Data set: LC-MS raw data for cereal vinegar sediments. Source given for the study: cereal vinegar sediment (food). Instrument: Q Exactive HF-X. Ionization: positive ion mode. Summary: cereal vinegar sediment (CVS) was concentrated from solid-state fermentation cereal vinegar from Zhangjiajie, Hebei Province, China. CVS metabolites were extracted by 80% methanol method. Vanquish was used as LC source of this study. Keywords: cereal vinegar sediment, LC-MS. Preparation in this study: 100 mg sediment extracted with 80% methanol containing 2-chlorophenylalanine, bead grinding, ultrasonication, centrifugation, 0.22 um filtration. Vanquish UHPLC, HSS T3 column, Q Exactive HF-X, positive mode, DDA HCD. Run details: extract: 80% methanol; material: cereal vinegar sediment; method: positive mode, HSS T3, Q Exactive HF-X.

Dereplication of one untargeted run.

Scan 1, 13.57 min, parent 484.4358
62.061: 7 <C2H8NO+>
73.029: 20 <C3H5O2+>
102.092: 3
103.076: 4
123.117: 8 <C9H15+>
129.092: 6 <C7H13O2+>
283.264: 17 <C18H35O2+>
300.290: 12 <C18H38NO2+>
340.322: 100 <C21H42NO2+>
484.436: 37 <precursor>
Result: Composition C29H58NO4+; not identified further. Likely class: Fatty Acyls. Estimated probability 0.92.

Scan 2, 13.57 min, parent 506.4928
81.071: 9 <C6H9+>
195.003: 12
208.207: 11 <C14H26N+>
222.222: 24 <C15H28N+>
250.253: 36 <C17H32N+>
252.269: 100 <C17H34N+>
264.269: 53 <C18H34N+>
282.282: 8
347.235: 7
506.494: 44 <precursor>
Result: Composition C33H64NO2+; not identified further. Likely class: Sphingolipids. Estimated probability 1.00.

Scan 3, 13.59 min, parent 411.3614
55.055: 14 <C4H7+>
57.071: 19 <C4H9+>
69.071: 30 <C5H9+>
81.071: 17 <C6H9+>
83.086: 82 <C6H11+>
95.086: 13 <C7H11+>
97.065: 49 <C6H9O+>
97.102: 15 <C7H13+>
109.065: 40 <C7H9O+>
411.363: 100 <precursor>
Result: Composition C29H47O+; not identified further. Likely class: Steroids and steroid derivatives. Estimated probability 1.00.

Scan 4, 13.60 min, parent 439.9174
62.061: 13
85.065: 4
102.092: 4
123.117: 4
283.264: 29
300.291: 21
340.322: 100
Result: Unknown.

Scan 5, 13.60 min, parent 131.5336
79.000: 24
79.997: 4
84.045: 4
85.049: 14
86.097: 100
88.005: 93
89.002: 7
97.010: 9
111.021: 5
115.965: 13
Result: Unassigned.

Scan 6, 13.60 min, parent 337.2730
57.071: 61 <C4H9+>
67.055: 52 <C5H7+>
69.071: 88 <C5H9+>
81.071: 100 <C6H9+>
83.086: 95 <C6H11+>
95.086: 95 <C7H11+>
97.102: 90 <C7H13+>
109.102: 61 <C8H13+>
121.102: 52 <C9H13+>
135.117: 59 <C10H15+>
Result: Composition C21H37O3+; not identified further. Estimated probability 0.95.

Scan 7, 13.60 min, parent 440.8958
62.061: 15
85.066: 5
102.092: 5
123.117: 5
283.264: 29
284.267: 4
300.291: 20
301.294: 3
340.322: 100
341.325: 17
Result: Unknown.

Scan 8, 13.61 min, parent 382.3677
57.071: 5 <C4H9+>
81.071: 7 <C6H9+>
84.081: 5 <C5H10N+>
95.086: 7 <C7H11+>
98.061: 8 <C5H8NO+>
112.076: 6 <C6H10NO+>
114.092: 5 <C6H12NO+>
334.347: 14 <C23H44N+ (CH4O2 lost)>
364.358: 100 <C24H46NO+ (H2O lost)>
382.369: 86 <precursor>
Result: Ion C24H48NO2+, likely [M+H]+ of C24H47NO2; structure open. Estimated probability 0.90.

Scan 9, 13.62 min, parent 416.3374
150.068: 29 <C9H10O2+•>
151.076: 100 <C9H11O2+>
152.084: 15 <C9H12O2+•>
164.084: 7
177.091: 3
191.107: 40 <C12H15O2+>
256.170: 12
257.173: 28
373.311: 3
Result: Formula C23H45NO5 ([M+H]+), rings plus double bonds: 2. No structure assigned.

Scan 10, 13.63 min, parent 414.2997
76.040: 11 <C2H6NO2+>
158.082: 9 <C7H12NO3+>
171.139: 18 <C10H19O2+>
201.164: 9 <C15H21+>
215.180: 11 <C16H23+>
256.170: 100 <C17H22NO+>
270.280: 19
321.259: 9 <C24H33+ (C2H7NO3 lost)>
339.269: 15 <C24H35O+ (C2H5NO2 lost)>
414.302: 14 <precursor>
Result: Composition C26H40NO3+; not identified further. Estimated probability 0.99.

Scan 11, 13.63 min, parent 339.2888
57.071: 75 <C4H9+>
69.071: 81 <C5H9+>
71.086: 51 <C5H11+>
81.071: 62 <C6H9+>
83.086: 100 <C6H11+>
95.086: 63 <C7H11+>
97.102: 88 <C7H13+>
109.102: 44 <C8H13+>
111.117: 49 <C8H15+>
304.309: 47
Result: Composition C21H39O3+; not identified further. Likely class: Glycerolipids. Estimated probability 1.00.

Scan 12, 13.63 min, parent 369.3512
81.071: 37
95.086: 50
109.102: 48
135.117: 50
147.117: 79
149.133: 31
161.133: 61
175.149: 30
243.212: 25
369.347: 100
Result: No confident match or formula.

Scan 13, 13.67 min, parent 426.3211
97.065: 9 <C6H9O+>
144.066: 14 <C6H10NO3+>
168.066: 56 <C8H10NO3+>
170.082: 45 <C8H12NO3+>
186.077: 13 <C8H12NO4+>
362.305: 10
380.317: 16 <C23H42NO3+ (CH2O2 lost)>
385.349: 16
408.312: 100 <C24H42NO4+ (H2O lost)>
426.324: 98 <precursor>
Result: Composition C24H44NO5+; not identified further. Estimated probability 0.98.

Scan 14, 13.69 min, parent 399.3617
57.071: 17 <C4H9+>
95.086: 25 <C7H11+>
97.066: 100 <C6H9O+>
109.065: 89 <C7H9O+>
109.102: 18 <C8H13+>
145.061: 34
266.248: 19
337.263: 19
382.368: 72
399.364: 62 <precursor>
Result: Composition C28H47O+; not identified further. Likely class: Steroids and steroid derivatives. Estimated probability 1.00.
Possible structures for C28H46O [M+H]+ (probability): 0.18 CCC(C)CCCC(C)C1CCC2C3CCC4=CC(=O)CCC4(C)C3CCC12C; 0.05 Brassicasterol, CC(C)C(C)C=CC(C)C1CCC2C3CC=C4CC(O)CCC4(C)C3CCC12C; 0.04 campest-4-en-3-one, CC(C)C(C)CCC(C)C1CCC2C3CCC4=CC(=O)CCC4(C)C3CCC12C; 0.73 none of these

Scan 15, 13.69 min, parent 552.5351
60.045: 9 <C2H6NO+>
81.071: 6 <C6H9+>
95.086: 8 <C7H11+>
109.102: 6 <C8H13+>
270.280: 7 <C17H36NO+>
284.296: 7 <C18H38NO+>
308.296: 10 <C20H38NO+>
326.306: 31 <C20H40NO2+>
534.526: 32 <C35H68NO2+ (H2O lost)>
552.536: 100 <precursor>
Result: Composition C35H70NO3+; not identified further. Estimated probability 1.00.

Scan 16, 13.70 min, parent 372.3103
81.071: 20 <C6H9+>
86.061: 38 <C4H8NO+>
95.086: 28 <C7H11+>
109.102: 18 <C8H13+>
123.118: 11 <C9H15+>
132.066: 100 <C5H10NO3+>
135.117: 12 <C10H15+>
149.133: 12 <C11H17+>
326.307: 11 <C20H40NO2+ (CH2O2 lost)>
355.267: 12
Result: Composition C21H42NO4+; not identified further. Likely class: Carboxylic acids and derivatives. Estimated probability 0.99.

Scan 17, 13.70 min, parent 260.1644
70.066: 10 <C4H8N+>
81.034: 100 <C5H5O+>
86.097: 8 <C5H12N+>
120.082: 20 <C8H10N+>
136.077: 11 <C8H10NO+>
188.145: 5 <C13H18N+ (C3H4O2 lost)>
193.135: 18
214.108: 7
232.171: 13 <C15H22NO+ (CO lost)>
242.139: 19
Result: Composition C16H22NO2+; not identified further. Estimated probability 0.99.
Possible structures for C16H21NO2 [M+H]+ (probability): 0.17 N-(furan-2-ylmethyl)adamantane-1-carboxamide, O=C(NCc1ccco1)C12CC3CC(CC(C3)C1)C2; 0.04 C=C1C2(C(=O)NCc3ccco3)CCC(C2)C1(C)C; 0.79 none of these

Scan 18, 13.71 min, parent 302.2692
57.071: 19 <C4H9+>
71.086: 19 <C5H11+>
88.076: 100
95.086: 20 <C7H11+>
106.087: 39
121.102: 19 <C9H13+>
135.117: 25 <C10H15+>
241.217: 35 <C15H29O2+ (C2H7NO lost)>
256.170: 48
275.107: 31
Result: Composition C17H36NO3+; not identified further. Estimated probability 0.95.

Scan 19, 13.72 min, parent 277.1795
67.055: 34 <C5H7+>
79.055: 33 <C6H7+>
81.071: 52 <C6H9+>
93.071: 86 <C7H9+>
95.086: 48 <C7H11+>
107.086: 63 <C8H11+>
121.102: 86 <C9H13+>
135.117: 100 <C10H15+>
137.060: 61 <C8H9O2+>
149.133: 49 <C11H17+>
Result: Composition C17H25O3+; not identified further. Estimated probability 1.00.

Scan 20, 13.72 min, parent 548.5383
81.071: 16 <C6H9+>
83.086: 14 <C6H11+>
95.086: 19 <C7H11+>
208.207: 29 <C14H26N+>
264.269: 72 <C18H34N+>
266.285: 13 <C18H36N+>
280.301: 14 <C19H38N+>
282.281: 16 <C18H36NO+>
284.295: 27 <C18H38NO+>
548.543: 100 <precursor>
Result: Best ion formula, uncertain: C36H70NO2+. Another ion of the same compound would help confirm this. Estimated probability 0.70.

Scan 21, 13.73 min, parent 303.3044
81.071: 37 <C6H9+>
95.086: 43 <C7H11+>
107.086: 23 <C8H11+>
109.102: 31 <C8H13+>
121.102: 52 <C9H13+>
135.117: 68 <C10H15+>
149.133: 40 <C11H17+>
275.107: 44
285.092: 22
303.306: 100 <precursor>
Result: Composition C22H39+; not identified further. May be an in-source fragment. Estimated probability 0.98.

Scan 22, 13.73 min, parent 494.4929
60.045: 8 <C2H6NO+>
81.071: 7 <C6H9+>
95.086: 8 <C7H11+>
109.102: 5 <C8H13+>
187.037: 12
242.248: 20 <C15H32NO+>
252.269: 8 <C17H34N+>
270.280: 13 <C17H36NO+>
476.483: 7
494.494: 100 <precursor>
Result: [M+H-H2O]+ of Cer 32:0;O2, C32H65NO3. Estimated probability 0.92.

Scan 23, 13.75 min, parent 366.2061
128.107: 19 <C7H14NO+>
138.056: 10 <C7H8NO2+>
168.066: 5 <C8H10NO3+>
251.131: 38 <C17H17NO+•>
252.137: 6
264.137: 4
283.264: 20
320.202: 100 <C22H26NO+ (CH2O2 lost)>
321.205: 8
366.209: 33 <precursor>
Result: Ion C23H28NO3+, likely [M+H]+ of C23H27NO3; structure open. Estimated probability 0.85.

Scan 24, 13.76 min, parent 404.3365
74.060: 24 <C3H8NO+>
102.054: 21
120.066: 45 <C4H10NO3+>
162.077: 81 <C6H12NO4+>
340.322: 25 <C21H42NO2+ (CH2O2 + H2O lost)>
356.316: 34 <C21H42NO3+ (CH4O2 lost)>
358.332: 47 <C21H44NO3+ (CH2O2 lost)>
368.316: 29 <C22H42NO3+ (2 H2O lost)>
386.327: 100 <C22H44NO4+ (H2O lost)>
404.338: 71 <precursor>
Result: Ion C22H46NO5+, likely [M+H]+ of C22H45NO5; structure open. Estimated probability 1.00.

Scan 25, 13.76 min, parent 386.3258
81.071: 12 <C6H9+>
95.086: 15 <C7H11+>
97.065: 100 <C6H9O+>
98.069: 26
109.065: 84 <C7H9O+>
110.069: 31
146.082: 19 <C6H12NO3+>
340.322: 19 <C21H42NO2+ (CH2O2 lost)>
356.316: 20
368.337: 18
Result: Composition C22H44NO4+; not identified further. Estimated probability 0.99.

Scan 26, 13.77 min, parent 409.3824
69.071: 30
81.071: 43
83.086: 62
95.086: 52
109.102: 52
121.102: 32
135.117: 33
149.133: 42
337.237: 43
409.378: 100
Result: Unassigned.

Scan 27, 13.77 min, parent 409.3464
81.071: 92 <C6H9+>
83.086: 83 <C6H11+>
95.086: 100 <C7H11+>
109.102: 87 <C8H13+>
121.102: 64 <C9H13+>
123.117: 66 <C9H15+>
135.117: 69 <C10H15+>
149.133: 68 <C11H17+>
191.180: 60 <C14H23+>
337.235: 62
Result: Composition C29H45O+; not identified further. Estimated probability 0.99.

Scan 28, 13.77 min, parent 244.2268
69.071: 31 <C5H9+>
70.066: 100
83.086: 24 <C6H11+>
97.102: 22 <C7H13+>
109.102: 16 <C8H13+>
120.081: 89
135.117: 18
191.180: 26 <C14H23+ (2 H2O + NH3 lost)>
217.135: 16
226.217: 21 <C14H28NO+ (H2O lost)>
Result: Composition C14H30NO2+; not identified further. Estimated probability 1.00.

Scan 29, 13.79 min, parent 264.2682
69.071: 17 <C5H9+>
81.071: 21 <C6H9+>
83.086: 23 <C6H11+>
95.086: 25 <C7H11+>
97.102: 17 <C7H13+>
121.102: 17 <C9H13+>
135.117: 16 <C10H15+>
225.044: 19
247.243: 18 <C18H31+ (NH3 lost)>
264.269: 100 <precursor>
Result: Composition C18H34N+; not identified further. May be an in-source fragment. Estimated probability 1.00.

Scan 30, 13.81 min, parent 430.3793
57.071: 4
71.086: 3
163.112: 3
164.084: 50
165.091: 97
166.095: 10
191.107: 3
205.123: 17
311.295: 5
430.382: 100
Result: Unknown.

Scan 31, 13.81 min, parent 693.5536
184.074: 17 <C5H15NO4P+>
326.306: 18 <C20H40NO2+>
534.527: 8 <C35H68NO2+>
552.536: 100 <C35H70NO3+>
Result: Composition C37H78N2O7P+; not identified further. Likely class: Organic phosphoric acids and derivatives. Estimated probability 0.97.

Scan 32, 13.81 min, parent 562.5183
67.055: 20 <C5H7+>
69.071: 18 <C5H9+>
81.071: 40 <C6H9+>
83.086: 18 <C6H11+>
95.086: 40 <C7H11+>
250.253: 26
262.254: 100 <C18H32N+>
264.270: 40 <C18H34N+>
280.265: 21 <C18H34NO+>
290.154: 22
Result: [M+H]+ of Cer 36:3;O2, C36H67NO3 (rule-based lipid annotation). Only the total of carbons and double bonds is known.

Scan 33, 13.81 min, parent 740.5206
81.071: 13 <C6H9+>
86.097: 8 <C5H12N+>
95.086: 12 <C7H11+>
109.101: 6 <C8H13+>
184.074: 25 <C5H15NO4P+>
212.212: 5
306.280: 100 <C20H36NO+>
337.276: 9 <C21H37O3+>
358.863: 6
599.504: 8 <C39H67O4+>
Result: Composition C41H75NO8P+; not identified further. Likely class: Glycerophospholipids. Estimated probability 0.97.

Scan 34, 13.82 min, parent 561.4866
57.071: 23 <C4H9+>
67.055: 29 <C5H7+>
69.071: 22 <C5H9+>
81.071: 49 <C6H9+>
83.086: 28 <C6H11+>
95.086: 55 <C7H11+>
109.102: 32 <C8H13+>
123.118: 26 <C9H15+>
543.474: 23
561.492: 100 <precursor>
Result: Composition C36H65O4+; not identified further. Estimated probability 1.00.
Possible structures for C36H66O5 [M+H-H2O]+ (probability): 0.04 CCCCCCC(O)CC=CCCCCCCCC(=O)OC(=O)CCCCCCCC=CCC(O)CCCCCC; 0.04 CCCCCC=CCC(CCCCCCCCC(=O)O)OC(CC=CCCCCC)CCCCCCCCC(=O)O; 0.04 CCCCCCC(CC=CCCCCCCCC(=O)O)OC(CC=CCCCCCCCC(=O)O)CCCCCC; 0.03 CCCCCCC(O)CC=CCCCCCCCC(=O)OC(CC=CCCCCCCCC(=O)O)CCCCCC; 0.85 none of these

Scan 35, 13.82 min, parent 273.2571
81.070: 30 <C6H9+>
95.086: 26 <C7H11+>
109.101: 37 <C8H13+>
123.117: 26 <C9H15+>
147.117: 32 <C11H15+>
149.133: 32 <C11H17+>
163.148: 26 <C12H19+>
195.121: 34
203.179: 29
273.258: 100 <precursor>
Result: Composition C20H33+; not identified further. Estimated probability 1.00.

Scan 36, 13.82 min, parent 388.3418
58.066: 29 <C3H8N+>
100.076: 32 <C5H10NO+>
104.071: 34 <C4H10NO2+>
116.071: 30 <C5H10NO2+>
146.082: 100 <C6H12NO3+>
324.327: 42 <C21H42NO+ (CH2O2 + H2O lost)>
340.321: 36
342.338: 48 <C21H44NO2+ (CH2O2 lost)>
370.332: 88 <C22H44NO3+ (H2O lost)>
388.344: 29 <precursor>
Result: Ion C22H46NO4+, likely [M+H]+ of C22H45NO4; structure open. Likely class: Carboxylic acids and derivatives. Estimated probability 0.99.

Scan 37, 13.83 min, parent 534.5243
60.045: 10 <C2H6NO+>
95.086: 12 <C7H11+>
250.254: 32 <C17H32N+>
252.271: 12 <C17H34N+>
262.253: 48 <C18H32N+>
264.269: 47 <C18H34N+>
266.284: 18 <C18H36N+>
270.282: 13
278.285: 22 <C19H36N+>
534.528: 100 <precursor>
Result: Composition C35H68NO2+; not identified further. Estimated probability 0.99.

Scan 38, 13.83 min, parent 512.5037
60.045: 29 <C2H6NO+>
81.071: 11 <C6H9+>
95.086: 14 <C7H11+>
142.027: 17
242.249: 36 <C15H32NO+>
252.269: 37 <C17H34N+>
256.264: 15 <C16H34NO+>
270.280: 62 <C17H36NO+>
476.485: 11 <C32H62NO+ (2 H2O lost)>
494.495: 100 <C32H64NO2+ (H2O lost)>
Result: Ion C32H66NO3+, likely [M+H]+ of C32H65NO3; structure open. Likely class: Sphingolipids. Estimated probability 0.96.
